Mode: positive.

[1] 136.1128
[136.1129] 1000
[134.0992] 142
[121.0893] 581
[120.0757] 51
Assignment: The ion is C9H14N+. Class: Pyridines and derivatives. Retention 6.9 min.

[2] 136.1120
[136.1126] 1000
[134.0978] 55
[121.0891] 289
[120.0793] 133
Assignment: The ion is C9H14N+. Retention 8.6 min.

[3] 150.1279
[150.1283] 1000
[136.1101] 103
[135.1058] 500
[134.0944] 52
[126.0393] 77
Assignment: The ion is C10H16N+. Retention 2.4 min.

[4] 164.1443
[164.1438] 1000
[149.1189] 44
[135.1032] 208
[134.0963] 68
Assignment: C11H18N+; most likely C11H17N as [M+H]+. No structure assigned. Retention 8.0 min.
Candidates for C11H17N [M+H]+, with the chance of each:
2-butan-2-yl-4,5-dimethylpyridine, CCC(C)c1cc(C)c(C)cn1: 40%
3,4,6-trimethyl-2-propylpyridine, CCCc1nc(C)cc(C)c1C: 7%
2-butan-2-yl-4,6-dimethylpyridine, CCC(C)c1cc(C)cc(C)n1: 6%
not listed: 47%
Annotated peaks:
134.0963 C9H12N+ loss of C2H6
164.1438 C11H18N+ precursor

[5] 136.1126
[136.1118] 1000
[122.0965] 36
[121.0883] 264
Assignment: The ion is C9H14N+. Retention 7.0 min.
Annotated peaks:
122.0965 C8H12N+ loss of CH2
136.1118 C9H14N+ precursor

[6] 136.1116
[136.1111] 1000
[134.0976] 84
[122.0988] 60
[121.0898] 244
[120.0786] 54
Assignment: The ion is C9H14N+. Retention 7.6 min.
Annotated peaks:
122.0988 C8H12N+ loss of CH2
136.1111 C9H14N+ precursor

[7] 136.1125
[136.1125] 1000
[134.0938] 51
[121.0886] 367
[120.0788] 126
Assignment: The ion is C9H14N+. Retention 5.8 min.

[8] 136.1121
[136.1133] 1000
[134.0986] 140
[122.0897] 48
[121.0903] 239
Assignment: The ion is C9H14N+. Retention 5.8 min.

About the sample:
Mass spectrometer: micrOTOF-Q II
Run type: blank
Data set: Tomato Plant 3D Swabs with controls
